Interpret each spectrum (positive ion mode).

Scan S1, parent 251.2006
191.1432	100	C13H19O+
81.0704	98	C6H9+
233.1901	95	C16H25O+
95.0860	93	C7H11+
67.0549	71	C5H7+
109.1015	54	C8H13+
251.2010	49	C16H27O2+ (precursor)
121.1013	47	C9H13+
113.0963	41	C7H13O+
119.0858	40	C9H11+
123.1171	31	C9H15+
107.0860	31	C8H11+
93.0704	31	C7H9+
135.1169	27	C10H15+
69.0706	26	C5H9+
177.1275	24	C12H17O+
215.1794	24	C16H23+
57.0705	19	C4H9+
133.1011	18	C10H13+
175.1482	18	C13H19+
159.1166	18
105.0700	18	C8H9+
191.1784	17
163.1115	16	C11H15O+
209.1333	15
149.1326	15	C11H17+
79.0549	14	C6H7+
149.0963	14	C10H13O+
Assignment: Likely formula C16H26O2 ([M+H]+, ion C16H27O2+). Confidence 0.84. tR 10.3 min.

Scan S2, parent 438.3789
89.0602	100
133.0860	45
74.0971	24
57.0706	20	C4H9+
71.0862	18	C5H11+
239.1488	13	C10H23O6+
85.1017	12	C6H13+
177.1122	9
73.0654	4	C4H9O+
151.0957	4
195.1231	3
Assignment: Ion formula C23H52NO6+; adduct and structure open. Class: Organooxygen compounds. Confidence 0.97. tR 10.7 min.

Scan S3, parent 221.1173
179.1067	100	C11H15O2+
165.0546	96	C9H9O3+
221.1168	79	C13H17O3+ (precursor)
161.0961	60	C11H13O+
189.0911	34	C12H13O2+
57.0706	32	C4H9+
137.0598	28	C8H9O2+
175.1117	17	C12H15O+
203.1064	10	C13H15O2+
71.0498	10	C4H7O+
133.1013	9	C10H13+
193.1220	8	C12H17O2+
147.0804	8	C10H11O+
151.0753	6	C9H11O2+
105.0701	6	C8H9+
147.1168	6	C11H15+
119.0858	6	C9H11+
165.0883	4
81.0705	4
95.0858	4
55.0185	3
109.1018	3
133.0652	3
71.0862	3
Assignment: Ion formula C13H17O3+; adduct and structure open. Confidence 1.00. tR 10.1 min.

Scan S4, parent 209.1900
209.1901	100	C14H25O+ (precursor)
135.1170	33	C10H15+
153.1274	33	C10H17O+
125.0963	30	C8H13O+
167.1431	26	C11H19O+
107.0859	25	C8H11+
111.0808	25	C7H11O+
95.0860	21	C7H11+
57.0706	19	C4H9+
109.1015	14	C8H13+
97.0652	11	C6H9O+
83.0861	10	C6H11+
93.0703	9	C7H9+
121.1015	9	C9H13+
69.0705	9	C5H9+
83.0497	8	C5H7O+
59.0499	8	C3H7O+
55.0550	7	C4H7+
81.0706	5	C6H9+
69.0343	5	C4H5O+
123.1171	4	C9H15+
149.1328	4	C11H17+
139.1119	4	C9H15O+
85.0655	4	C5H9O+
97.1016	4	C7H13+
191.1799	3	C14H23+
123.0806	3	C8H11O+
85.1019	3	C6H13+
Assignment: Ion formula C14H25O+; adduct and structure open. Confidence 1.00. tR 10.6 min.
Ranked candidates for C14H26O2 [M+H-H2O]+: 2,4,7,9-Tetramethyl-5-decyne-4,7-diol, CC(C)CC(C)(O)C#CC(C)(O)CC(C)C 30% | other 70%

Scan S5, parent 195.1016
163.0753	100	C10H11O2+
177.0910	23	C11H13O2+
75.0447	13	C3H7O2+
121.0650	13	C8H9O+
195.1013	8	C11H15O3+ (precursor)
152.0469	6
119.0857	5	C9H11+
139.0754	4	C8H11O2+
69.0705	3
97.0653	3
161.0965	3
107.0859	3
167.0854	3
135.0805	3
121.1015	3
120.0572	3
Assignment: Ion formula C11H15O3+; adduct and structure open. Confidence 1.00. tR 10.1 min.

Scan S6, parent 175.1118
175.1118	100	C12H15O+ (precursor)
160.0883	20	C11H12O+•
147.0804	14	C10H11O+
105.0702	9	C8H9+
142.0778	9	C11H10+•
119.0857	9	C9H11+
121.0650	9	C8H9O+
147.1168	8	C11H15+
133.0649	7	C9H9O+
146.0726	6	C10H10O+•
157.1013	6	C12H13+
145.0648	3	C10H9O+
133.1012	3	C10H13+
135.0806	3	C9H11O+
91.0546	2	C7H7+
129.0700	2	C10H9+
67.0549	2	C5H7+
173.0962	1
141.0703	1	C11H9+
107.0858	1	C8H11+
145.1008	1	C11H13+
131.0862	1	C10H11+
117.0701	1	C9H9+
115.0545	1	C9H7+
55.0548	1
Assignment: Ion formula C12H15O+; adduct and structure open. Confidence 1.00. tR 10.0 min.

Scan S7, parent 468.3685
74.0971	100	C4H12N+
89.0603	19
57.0706	11	C4H9+
133.0859	7
Assignment: Formula only (level 4): ion C27H50NO5+; adduct uncertain. tR 10.4 min.

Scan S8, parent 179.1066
137.0598	100	C8H9O2+
179.1066	82	C11H15O2+ (precursor)
133.1012	48	C10H13+
161.0959	32	C11H13O+
71.0498	31	C4H7O+
105.0703	28	C8H9+
119.0858	24	C9H11+
95.0860	21	C7H11+
109.0652	15	C7H9O+
81.0703	15	C6H9+
137.0966	14	C9H13O+
161.1321	13
91.0546	13	C7H7+
151.0752	12	C9H11O2+
109.1013	12	C8H13+
164.0832	11	C10H12O2+•
67.0548	10	C5H7+
107.0858	9	C8H11+
123.1168	9	C9H15+
123.0807	8	C8H11O+
121.1013	8	C9H13+
123.0441	8	C7H7O2+
93.0702	8	C7H9+
95.0493	7	C6H7O+
135.1170	7	C10H15+
146.0723	7
151.1118	7	C10H15O+
133.0646	6	C9H9O+
Assignment: Ion formula C11H15O2+; adduct and structure open. Confidence 1.00. tR 10.0 min.

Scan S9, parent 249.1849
161.0962	100	C11H13O+
150.0676	63	C9H10O2+•
226.0434	44
216.8378	38
249.1852	29	C16H25O2+ (precursor)
160.1248	24	C12H16+•
118.0779	17	C9H10+•
95.0858	16	C7H11+
81.0705	16	C6H9+
133.1012	14	C10H13+
193.1218	11	C12H17O2+
145.1011	11	C11H13+
69.0705	10	C5H9+
121.1017	9	C9H13+
225.0432	9
175.1113	8	C12H15O+
105.0701	7	C8H9+
119.0859	7	C9H11+
107.0862	7	C8H11+
57.0706	7	C4H9+
109.1015	7	C8H13+
133.0651	6	C9H9O+
67.0550	6	C5H7+
91.0550	6	C7H7+
83.0862	6	C6H11+
175.1476	6	C13H19+
137.0965	6	C9H13O+
157.1016	6
Assignment: Ion formula C16H25O2+; adduct and structure open. Confidence 1.00. tR 10.6 min.

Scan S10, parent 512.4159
89.0602	100	C4H9O2+
133.0860	51	C6H13O3+
177.1122	11	C8H17O4+
74.0970	11
327.2017	7	C14H31O8+
57.0705	3
87.0447	3
Assignment: Likely formula C26H54O8 ([M+NH4]+, ion C26H58NO8+). Class: Organooxygen compounds. Confidence 0.95. tR 10.4 min.
Ranked candidates for C26H54O8 [M+NH4]+: Dodecylheptaglycol, CCCCCCCCCCCCOCCOCCOCCOCCOCCOCCOCCO 30% | CCCCCCCCCCC(C)OCCOCCOCCOCCOCCOCCOCCO (in silico) 5% | other 65%

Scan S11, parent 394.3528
89.0602	100
133.0860	32
195.1227	23	C8H19O5+
57.0706	20	C4H9+
71.0861	15	C5H11+
85.1018	10	C6H13+
74.0971	10
151.0968	8	C6H15O4+
303.3333	7
107.0709	5	C4H11O3+
177.1126	5
Assignment: Likely formula C21H44O5 ([M+NH4]+, ion C21H48NO5+). Class: Organooxygen compounds. Confidence 0.96. tR 10.8 min.
Ranked candidates for C21H44O5 [M+NH4]+: 2-[2-[2-(2-tridecoxyethoxy)ethoxy]ethoxy]ethanol, CCCCCCCCCCCCCOCCOCCOCCOCCO 30% | 2-[2-[2-[2-(11-methyldodecoxy)ethoxy]ethoxy]ethoxy]ethanol, CC(C)CCCCCCCCCCOCCOCCOCCOCCO 5% | other 65%

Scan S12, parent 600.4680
89.0603	100	C4H9O2+
74.0971	75
133.0862	43	C6H13O3+
57.0706	28	C4H9+
71.0862	21	C5H11+
85.1020	13	C6H13+
177.1125	11	C8H17O4+
87.0444	6	C4H7O2+
469.0440	6
117.0911	6	C6H13O2+
447.3972	5
67.8987	5
575.2076	5
93.0657	5
372.0857	5
244.9504	5
187.9174	5
57.0735	4
Assignment: Ion formula C30H66NO10+; adduct and structure open. Class: Organooxygen compounds. Confidence 1.00. tR 10.4 min.

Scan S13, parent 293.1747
233.1537	100	C15H21O2+
101.0602	96	C5H9O2+
261.1487	66	C16H21O3+
129.0548	60	C6H9O3+
217.1237	45	C14H17O2+
191.1072	32	C12H15O2+
57.0706	20	C4H9+
149.0238	20	C8H5O3+
95.0859	20	C7H11+
59.0498	19	C3H7O+
81.0704	17	C6H9+
69.0705	17	C5H9+
145.1012	16	C11H13+
107.0858	16	C8H11+
219.1375	16	C14H19O2+
109.1016	16	C8H13+
93.0704	14	C7H9+
83.0861	13	C6H11+
133.1014	12	C10H13+
135.1175	12	C10H15+
121.1017	12	C9H13+
123.1163	11	C9H15+
119.0852	11	C9H11+
147.1161	10
67.0550	10	C5H7+
159.0806	10	C11H11O+
131.0857	9	C10H11+
135.0804	9	C9H11O+
Assignment: Likely formula C17H24O4 ([M+H]+, ion C17H25O4+). Confidence 0.92. tR 10.3 min.
Ranked candidates for C17H24O4 [M+H]+: COC(=O)CCCC(=O)c1cc(C(C)C)c(OC)cc1C 11% | methyl 5-(4-ethoxy-2,3,6-trimethylphenyl)-5-oxopentanoate, CCOc1cc(C)c(C(=O)CCCC(=O)OC)c(C)c1C 6% | other 83%

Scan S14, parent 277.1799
235.1692	100	C15H23O2+
277.1796	58	C17H25O3+ (precursor)
57.0706	52	C4H9+
133.1010	27	C10H13+
95.0856	25	C7H11+
69.0704	24	C5H9+
81.0703	23	C6H9+
161.0957	23	C11H13O+
93.0701	23	C7H9+
107.0855	20	C8H11+
147.1166	20	C11H15+
105.0702	20	C8H9+
109.1012	18	C8H13+
121.1011	18	C9H13+
179.1066	16	C11H15O2+
119.0857	16	C9H11+
135.1164	15	C10H15+
203.1059	15
260.1595	15
79.0546	15	C6H7+
175.1109	14
91.0546	14	C7H7+
171.1173	14	C13H15+
131.0856	13	C10H11+
67.0550	13	C5H7+
157.1007	13	C12H13+
217.1599	13	C15H21O+
83.0857	13	C6H11+
Assignment: Ion formula C17H25O3+; adduct and structure open. Confidence 0.99. tR 10.1 min.

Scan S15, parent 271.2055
271.2050	100	C19H27O+ (precursor)
187.1119	16	C13H15O+
109.1014	12	C8H13+
253.1948	11	C19H25+
159.1161	10
81.0702	10	C6H9+
197.1320	9	C15H17+
215.1429	9	C15H19O+
131.0854	8	C10H11+
119.0854	7	C9H11+
173.1322	7	C13H17+
169.1011	6	C13H13+
189.1259	6
229.1577	6
69.0704	6	C5H9+
163.1118	6	C11H15O+
256.1815	5
95.0861	5	C7H11+
83.0858	5	C6H11+
161.0954	5
187.1479	5	C14H19+
200.1185	4
121.1014	4	C9H13+
183.1172	4	C14H15+
157.0999	4
159.0806	4	C11H11O+
145.1003	4
133.1008	4	C10H13+
Assignment: Ion formula C19H27O+; adduct and structure open. Confidence 1.00. tR 10.7 min.

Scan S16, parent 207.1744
207.1745	100	C14H23O+ (precursor)
69.0705	59	C5H9+
111.1172	56	C8H15+
151.0286	35
189.1639	34	C14H21+
150.0269	17
133.1013	16	C10H13+
149.1326	15	C11H17+
95.0860	14	C7H11+
109.1015	13	C8H13+
119.0859	12	C9H11+
123.0807	11	C8H11O+
115.9644	11
147.1169	9	C11H15+
111.0810	9	C7H11O+
109.0652	9	C7H9O+
121.1015	8	C9H13+
81.0705	8	C6H9+
107.0860	8	C8H11+
135.1168	8	C10H15+
55.0549	8	C4H7+
97.1015	8	C7H13+
137.0963	7	C9H13O+
123.1170	6	C9H15+
151.1119	6	C10H15O+
105.0701	5	C8H9+
97.0652	5	C6H9O+
57.0706	5	C4H9+
Assignment: Ion formula C14H23O+; adduct and structure open. Confidence 1.00. tR 10.2 min.

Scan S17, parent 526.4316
89.0602	100
133.0861	46
74.0970	28
57.0706	15	C4H9+
71.0862	13	C5H11+
177.1122	10
85.1018	7	C6H13+
327.2011	5
303.3170	3
Assignment: Ion formula C27H60NO8+; adduct and structure open. Confidence 1.00. tR 10.7 min.

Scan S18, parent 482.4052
89.0602	100
133.0860	41
74.0971	29
57.0706	15	C4H9+
71.0862	10	C5H11+
177.1121	10
283.1748	9	C12H27O7+
85.1018	6	C6H13+
219.1478	5
Assignment: Ion formula C25H56NO7+; adduct and structure open. Class: Organooxygen compounds. Confidence 0.95. tR 10.7 min.

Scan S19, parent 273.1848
273.1845	100	C18H25O2+ (precursor)
255.1745	41	C18H23O+
171.1168	19	C13H15+
157.1015	17	C12H13+
199.1480	17	C15H19+
81.0704	17	C6H9+
131.0857	14	C10H11+
93.0703	14	C7H9+
119.0860	13	C9H11+
111.0443	13	C6H7O2+
57.0706	12	C4H9+
105.0702	12	C8H9+
95.0859	12	C7H11+
185.1328	11	C14H17+
143.0850	11	C11H11+
159.1167	10	C12H15+
255.2085	10
143.0708	10
69.0705	10	C5H9+
71.0861	10	C5H11+
175.1115	10	C12H15O+
199.1118	9	C14H15O+
109.1017	9	C8H13+
67.0550	9	C5H7+
145.1005	9
213.1628	9
203.1078	9	C13H15O2+
147.1170	8	C11H15+
Assignment: Ion formula C18H25O2+; adduct and structure open. Confidence 0.98. tR 10.4 min.

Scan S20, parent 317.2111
81.0704	100	C6H9+
317.2104	77	C20H29O3+ (precursor)
107.0496	75	C7H7O+
131.0858	69	C10H11+
67.0548	68	C5H7+
91.0548	67	C7H7+
93.0704	67	C7H9+
79.0549	65	C6H7+
105.0702	61	C8H9+
117.0701	59	C9H9+
119.0859	56	C9H11+
149.0966	53	C10H13O+
95.0859	52	C7H11+
109.0653	48	C7H9O+
299.2000	48
107.0861	45	C8H11+
55.0550	39	C4H7+
147.1174	37	C11H15+
145.1012	37	C11H13+
133.1012	36	C10H13+
169.1015	36	C13H13+
187.1482	35	C14H19+
109.1018	35	C8H13+
183.1170	34	C14H15+
133.0647	34	C9H9O+
135.0806	32	C9H11O+
69.0704	32	C5H9+
129.0703	32	C10H9+
Assignment: Ion formula C20H29O3+; adduct and structure open. Confidence 0.99. tR 10.1 min.

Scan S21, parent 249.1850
249.1864	100	C16H25O2+ (precursor)
133.1014	63	C10H13+
95.0859	43	C7H11+
193.1224	41	C12H17O2+
147.1165	39	C11H15+
107.0858	38	C8H11+
109.1016	35	C8H13+
189.1635	34	C14H21+
121.1015	34	C9H13+
119.0858	33	C9H11+
81.0704	29	C6H9+
175.1124	29	C12H15O+
93.0704	29	C7H9+
161.0961	24	C11H13O+
203.1795	24	C15H23+
69.0705	22	C5H9+
105.0703	21	C8H9+
231.1738	20
175.1477	20	C13H19+
57.0706	19	C4H9+
67.0548	19	C5H7+
151.1113	19	C10H15O+
135.1165	19	C10H15+
218.0914	18
189.1277	16	C13H17O+
79.0549	15	C6H7+
157.1020	15
123.0804	14	C8H11O+
Assignment: Ion formula C16H25O2+; adduct and structure open. Confidence 1.00. tR 10.3 min.

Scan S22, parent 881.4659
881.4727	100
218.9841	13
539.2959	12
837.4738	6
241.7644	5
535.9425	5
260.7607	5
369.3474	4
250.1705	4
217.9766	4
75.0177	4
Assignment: Not annotated. tR 10.0 min.

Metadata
Source given for the study: environmental samples
Acquired on: Q Exactive HF
Preparation in this study: Seawater extracted on PPL solid phase cartridges; algal tissue extracts; LC-MS/MS on Q Exactive HF.
This injection: extract: PPL solid phase extraction; water position: Benthos; setting: kelp forest site 1; material: seawater dissolved organic matter
Study: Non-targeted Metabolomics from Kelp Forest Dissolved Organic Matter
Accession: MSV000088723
